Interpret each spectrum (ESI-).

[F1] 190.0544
LARGE [25-100%] | 190.0544 [C7H12NO3S- precursor]	148.0435 [C5H10NO2S- loss of C2H2O]	142.0508 [C6H8NO3- loss of CH4S]	102.9485	84.0451 [C4H6NO-]
SMALL [0-25%] | 149.0469	146.9384	112.0401 [C5H6NO2- loss of C2H6OS]	98.0607 [C5H8NO- loss of C2H4O2S]	58.9585
Interpretation: Putatively N-acetyl-dl-methionine (C7H13NO3S, [M-H]-): CSCCC(NC(C)=O)C(=O)O. (Carboxylic acids and derivatives). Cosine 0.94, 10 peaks. Retention time: 12.8 min. CE 25.

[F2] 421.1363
LARGE [25-100%] | 255.0889 [C13H11N4O2-]	202.0788
SMALL [0-25%] | 375.1315	256.0921	212.0827	202.8888	202.1136	202.1074	202.1012	202.0385
Interpretation: Composition C18H21N4O8-; not identified further. Likely class: Pteridines and derivatives. Retention time: 13.0 min. CE 25.

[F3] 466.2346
LARGE [25-100%] | 253.1712 [C17H21N2-]	202.0788	124.0766 [C7H10NO-]	120.0816 [C8H10N-]
SMALL [0-25%] | 378.2552 [C24H32N3O- loss of C2O4]	297.1609 [C18H21N2O2-]	257.1661 [C16H21N2O-]	245.1662 [C15H21N2O-]	243.1505 [C15H19N2O-]	166.0873 [C9H12NO2-]
Interpretation: Likely formula C26H33N3O5 ([M-H]-, ion C26H32N3O5-). Retention time: 13.4 min. CE 25.

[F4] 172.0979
LARGE [25-100%] | 172.0979 [C8H14NO3- precursor]	116.0714 [C5H10NO2- loss of C3H4O]
SMALL [0-25%] | 153.9337	130.0875 [C6H12NO2- loss of C2H2O]	128.1082 [C7H14NO- loss of CO2]
Interpretation: Likely formula C8H15NO3 ([M-H]-, ion C8H14NO3-). Likely class: Carboxylic acids and derivatives. Retention time: 13.7 min. CE 25.
Chance of each structure for C8H15NO3 [M-H]-: 3-methyl-2-(propanoylamino)butanoic acid, CCC(=O)NC(C(=O)O)C(C)C, p=0.32 | other, p=0.68

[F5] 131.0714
LARGE [25-100%] | 131.0711 [C6H11O3- precursor]	85.0655 [C5H9O- loss of CH2O2]
SMALL [0-25%] | 129.0555	113.0605	86.0688	69.0341 [C4H5O- loss of C2H6O2]
Interpretation: Composition C6H11O3-; not identified further. Likely class: Fatty Acyls. Retention time: 14.1 min. CE 25.

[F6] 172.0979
LARGE [25-100%] | 172.0977 [C8H14NO3- precursor]	130.0871 [C6H12NO2- loss of C2H2O]
SMALL [0-25%] | 125.0709	111.0812 [C7H11O- loss of CH3NO2]	67.0127	60.0139
Interpretation: Likely formula C8H15NO3 ([M-H]-, ion C8H14NO3-). Likely class: Carboxylic acids and derivatives. Retention time: 14.2 min. CE 25.
Chance of each structure for C8H15NO3 [M-H]-: N-acetyl-l-leucine, CC(=O)NC(CC(C)C)C(=O)O, p=0.36 | N-Acetyl-allo-isoleucine, CCC(C)C(NC(C)=O)C(=O)O, p=0.04 | N-acetyl-d-norleucine, CCCCC(NC(C)=O)C(=O)O, p=0.04 | other, p=0.56

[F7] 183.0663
LARGE [25-100%] | 183.0662 [C9H11O4- precursor]	139.0763 [C8H11O2- loss of CO2]
SMALL [0-25%] | 150.9375	148.1739	140.0796	118.9931	85.9868
Interpretation: Likely formula C9H12O4 ([M-H]-, ion C9H11O4-). Retention time: 14.3 min. CE 25.

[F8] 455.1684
LARGE [25-100%] | 202.0788
SMALL [0-25%] | 332.0957	331.0926 [C16H15N2O6-]	202.1074	202.1011	202.0497 [C11H8NO3-]	202.0446	166.0132	165.0053	125.0228
Interpretation: Ion C21H23N6O6-; neutral C21H24N6O6, RDBE 13; structure open. Retention time: 14.3 min. CE 25.

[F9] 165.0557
LARGE [25-100%] | 165.0556 [C9H9O3- precursor]	147.0450 [C9H7O2- loss of H2O]	119.0500 [C8H7O- loss of CH2O2]	72.9927 [C2HO3- loss of C7H8]
SMALL [0-25%] | 148.0484	120.0534	101.0394	91.0550 [C7H7- loss of C2H2O3]	74.0006
Interpretation: Level 2: 3-phenyllactic acid | C9H10O3 | [M-H]- | O=C(O)C(O)Cc1ccccc1. (Phenylpropanoic acids). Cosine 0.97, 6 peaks. Retention time: 14.7 min. CE 25.

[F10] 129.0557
LARGE [25-100%] | 85.0655 [C5H9O- loss of CO2]
SMALL [0-25%] | 87.0448 [C4H7O2- loss of C2H2O]	69.0342 [C4H5O- loss of C2H4O2]	57.9027
Interpretation: Likely formula C6H10O3 ([M-H]-, ion C6H9O3-). Retention time: 15.4 min. CE 25.

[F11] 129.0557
LARGE [25-100%] | 129.0555 [C6H9O3- precursor]
SMALL [0-25%] | 109.8611	85.0655 [C5H9O- loss of CO2]	69.0343 [C4H5O- loss of C2H4O2]	56.9754	53.9781
Interpretation: Composition C6H9O3-; not identified further. Retention time: 15.8 min. CE 25.

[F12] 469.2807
LARGE [25-100%] | 423.2751 [C24H39O6- loss of CH2O2]	202.0788
SMALL [0-25%] | 424.2785	394.1288	202.8879	202.1073	202.1011	202.0434	201.0712	96.9600
Interpretation: Composition C25H41O8-; not identified further. Retention time: 16.3 min. CE 25.

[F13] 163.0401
LARGE [25-100%] | 91.0550 [C7H7- loss of C2O3]
SMALL [0-25%] | 163.0398 [C9H7O3- precursor]	156.9610	150.9400	118.9924	99.0083	86.0938	60.8872	52.0149
Interpretation: Likely formula C9H8O3 ([M-H]-, ion C9H7O3-). Retention time: 16.4 min. CE 25.
Chance of each structure for C9H8O3 [M-H]-: Phenylpyruvic acid, O=C(O)C(=O)Cc1ccccc1, p=0.16 | other, p=0.84

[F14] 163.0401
LARGE [25-100%] | 91.0550 [C7H7- loss of C2O3]
SMALL [0-25%] | 163.0396 [C9H7O3- precursor]	143.9772	139.0906	118.9922	102.9664
Interpretation: Likely formula C9H8O3 ([M-H]-, ion C9H7O3-). Retention time: 16.5 min. CE 25.
Chance of each structure for C9H8O3 [M-H]-: Phenylpyruvic acid, O=C(O)C(=O)Cc1ccccc1, p=0.36 | other, p=0.64

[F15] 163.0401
LARGE [25-100%] | 91.0550 [C7H7- loss of C2O3]
SMALL [0-25%] | 163.0399 [C9H7O3- precursor]	118.9923	80.0471
Interpretation: Likely formula C9H8O3 ([M-H]-, ion C9H7O3-). Retention time: 16.7 min. CE 25.
Chance of each structure for C9H8O3 [M-H]-: Phenylpyruvic acid, O=C(O)C(=O)Cc1ccccc1, p=0.16 | 4-oxatricyclo[5.2.1.02,6]dec-1-ene-3,5-dione, O=C1OC(=O)C2C1=C1CCC2C1, p=0.03 | other, p=0.81

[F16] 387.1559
LARGE [25-100%] | 202.0788
SMALL [0-25%] | 343.1663 [C19H23N2O4- loss of CO2]	219.0903	202.8875	202.1201	202.1073	202.1012	201.0708	194.7835	124.0766 [C7H10NO-]
Interpretation: Formula C20H24N2O6 ([M-H]-), rings plus double bonds: 10. No structure assigned. Retention time: 16.8 min. CE 25.

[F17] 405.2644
LARGE [25-100%] | 405.2648 [C24H37O5- precursor]
SMALL [0-25%] | 387.2540 [C24H35O4- loss of H2O]	361.2747 [C23H37O3- loss of CO2]	343.2641	202.1138	202.1073	202.1012	202.0788	150.9388
Interpretation: Composition C24H37O5-; not identified further. Retention time: 17.5 min. CE 25.

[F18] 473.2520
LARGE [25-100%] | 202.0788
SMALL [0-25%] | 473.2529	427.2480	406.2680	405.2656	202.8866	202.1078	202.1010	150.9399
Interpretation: Composition C25H38NaO7-; not identified further. Another ion of the same compound would help confirm this. Retention time: 17.5 min. CE 25.

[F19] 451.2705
LARGE [25-100%] | 406.2682	405.2649 [C24H37O5- loss of CH2O2]
SMALL [0-25%] | 451.2707 [C25H39O7- precursor]	407.2718	202.0788
Interpretation: Composition C25H39O7-; not identified further. Likely class: Steroids and steroid derivatives. Retention time: 17.5 min. CE 25.

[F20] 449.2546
LARGE [25-100%] | 404.2521	403.2487 [C24H35O5- loss of CH2O2]
SMALL [0-25%] | 449.2545 [C25H37O7- precursor]	405.2598	202.0788
Interpretation: Composition C25H37O7-; not identified further. Retention time: 17.7 min. CE 25.

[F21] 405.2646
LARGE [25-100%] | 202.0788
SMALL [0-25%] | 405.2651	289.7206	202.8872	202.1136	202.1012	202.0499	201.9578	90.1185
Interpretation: Likely formula C24H38O5 ([M-H]-, ion C24H37O5-). Retention time: 18.1 min. CE 25.
Chance of each structure for C24H38O5 [M-H]-: 7-Ketodeoxycholic acid, CC(CCC(=O)O)C1CCC2C3C(=O)CC4CC(O)CCC4(C)C3CC(O)C12C, p=0.18 | other, p=0.82

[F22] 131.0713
LARGE [25-100%] | 131.0711 [C6H11O3- precursor]	85.0655 [C5H9O- loss of CH2O2]
SMALL [0-25%] | 101.0828	88.0399	87.0449 [C4H7O2- loss of C2H4O]	54.0108
Interpretation: Composition C6H11O3-; not identified further. Retention time: 18.1 min. CE 25.

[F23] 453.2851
LARGE [25-100%] | 407.2800 [C24H39O5- loss of CH2O2]
SMALL [0-25%] | 408.2834	406.2680	202.0788	96.9599
Interpretation: Composition C25H41O7-; not identified further. Retention time: 18.2 min. CE 25.

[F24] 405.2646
LARGE [25-100%] | 405.2647 [C24H37O5- precursor]
SMALL [0-25%] | 361.2747 [C23H37O3- loss of CO2]	343.2639 [C23H35O2- loss of CH2O3]	289.2177	202.1145	202.1074	202.1010	202.0788
Interpretation: Likely formula C24H38O5 ([M-H]-, ion C24H37O5-). Retention time: 18.3 min. CE 25.
Chance of each structure for C24H38O5 [M-H]-: 7-Ketodeoxycholic acid, CC(CCC(=O)O)C1CCC2C3C(=O)CC4CC(O)CCC4(C)C3CC(O)C12C, p=0.18 | other, p=0.82

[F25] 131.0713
LARGE [25-100%] | 131.0711 [C6H11O3- precursor]	85.0655 [C5H9O- loss of CH2O2]
SMALL [0-25%] | 114.9785	87.0448 [C4H7O2- loss of C2H4O]	69.0342 [C4H5O- loss of C2H6O2]	63.0132
Interpretation: Composition C6H11O3-; not identified further. Retention time: 18.4 min. CE 25.

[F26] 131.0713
LARGE [25-100%] | 131.0711 [C6H11O3- precursor]	85.0655 [C5H9O- loss of CH2O2]
SMALL [0-25%] | 87.0450 [C4H7O2- loss of C2H4O]	83.8966	51.0076
Interpretation: Composition C6H11O3-; not identified further. Retention time: 19.2 min. CE 25.

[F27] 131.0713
LARGE [25-100%] | 131.0711 [C6H11O3- precursor]	87.0447 [C4H7O2- loss of C2H4O]	85.0655 [C5H9O- loss of CH2O2]
SMALL [0-25%] | 88.0403	83.0495 [C5H7O- loss of CH4O2]	66.0863	52.9092
Interpretation: Composition C6H11O3-; not identified further. Retention time: 20.3 min. CE 25.

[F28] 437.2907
LARGE [25-100%] | 392.2889	391.2856 [C24H39O4- loss of CH2O2]
SMALL [0-25%] | 437.2914 [C25H41O6- precursor]	393.2918	202.1012	202.0788
Interpretation: Composition C25H41O6-; not identified further. Likely class: Steroids and steroid derivatives. Retention time: 20.3 min. CE 25.

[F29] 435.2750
LARGE [25-100%] | 390.2734	389.2700 [C24H37O4- loss of CH2O2]	202.0788
SMALL [0-25%] | 391.2812	202.8864	202.1133	202.1080	202.1009	202.0426	202.0391
Interpretation: Composition C25H39O6-; not identified further. Retention time: 20.8 min. CE 25.

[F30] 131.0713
LARGE [25-100%] | 131.0711 [C6H11O3- precursor]	85.0655 [C5H9O- loss of CH2O2]
SMALL [0-25%] | 88.0401	87.0448 [C4H7O2- loss of C2H4O]	69.0341 [C4H5O- loss of C2H6O2]	65.0530
Interpretation: Composition C6H11O3-; not identified further. Retention time: 20.8 min. CE 25.

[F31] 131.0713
LARGE [25-100%] | 131.0711 [C6H11O3- precursor]	87.0447 [C4H7O2- loss of C2H4O]	85.0655 [C5H9O- loss of CH2O2]
SMALL [0-25%] | 92.0138
Interpretation: Composition C6H11O3-; not identified further. Retention time: 21.1 min. CE 25.

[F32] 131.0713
LARGE [25-100%] | 131.0712 [C6H11O3- precursor]	85.0655 [C5H9O- loss of CH2O2]
SMALL [0-25%] | 100.8650	87.0449 [C4H7O2- loss of C2H4O]	83.0380	59.0133 [C2H3O2- loss of C4H8O]
Interpretation: Composition C6H11O3-; not identified further. Retention time: 21.3 min. CE 25.

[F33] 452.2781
LARGE [25-100%] | 256.2366	255.2331 [C16H31O2-]	202.0788
SMALL [0-25%] | 452.2787 [C21H43NO7P- precursor]	257.2392	214.0489	202.1139	202.1075	202.1006	201.0703
Interpretation: Lipid: LPE 16:0 (C21H44NO7P, [M-H]-). The spectrum gives chain length, not branching or attachment site. Retention time: 21.5 min. CE 25.

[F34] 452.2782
LARGE [25-100%] | 452.2781 [C21H43NO7P- precursor]	256.2364	255.2331 [C16H31O2-]
SMALL [0-25%] | 257.2392	214.0487	202.1011	202.0788	196.0381 [C5H11NO5P-]	140.0117	78.9588
Interpretation: Level 3: LPE 16:0 | C21H44NO7P | [M-H]-. Retention time: 21.9 min. CE 25.

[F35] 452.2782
LARGE [25-100%] | 256.2365	255.2331 [C16H31O2-]	202.0788
SMALL [0-25%] | 257.2394	202.1078	202.1011	202.0505	202.0434	197.0416	196.0381 [C5H11NO5P-]
Interpretation: lysophosphatidylethanolamine; LPE 16:0; C21H44NO7P; [M-H]-. Retention time: 21.9 min. CE 25.

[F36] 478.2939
LARGE [25-100%] | 202.0788
SMALL [0-25%] | 478.2950 [C23H45NO7P- precursor]	282.2523	281.2490	202.8878	202.1138	202.1011	202.0501 [C11H8NO3-]	201.0712	196.0376
Interpretation: Level 3: LPE 18:1 | C23H46NO7P | [M-H]-. Retention time: 22.5 min. CE 25.

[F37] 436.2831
LARGE [25-100%] | 436.2841 [C21H43NO6P- precursor]	202.0788
SMALL [0-25%] | 239.2382 [C16H31O-]	202.8873	202.1133	202.1078	202.1013	196.0381 [C5H11NO5P-]	140.0116 [C2H7NO4P-]	78.9586 [O3P-]
Interpretation: C21H43NO6P- fits the precursor and fragments; [M-H]- of C21H44NO6P. Structure not assigned. Retention time: 22.7 min. CE 25.

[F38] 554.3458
LARGE [25-100%] | 202.0788
SMALL [0-25%] | 495.3298	494.3267	270.2525	269.2490 [C17H33O2-]	224.0688	202.1078	202.1010	202.0503 [C11H8NO3-]	202.0434
Interpretation: [M+HCOO]- of LPC 17:0, C25H52NO7P (rule-based lipid annotation). Retention time: 23.3 min. CE 25.

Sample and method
Organism: Homo sapiens
Mass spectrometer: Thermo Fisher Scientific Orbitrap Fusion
Extract: methanol
Clinical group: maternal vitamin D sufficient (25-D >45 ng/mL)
Material: infant stool
This injection: sample source: Infant Stool MS Ionization; vitamin d status: High
Data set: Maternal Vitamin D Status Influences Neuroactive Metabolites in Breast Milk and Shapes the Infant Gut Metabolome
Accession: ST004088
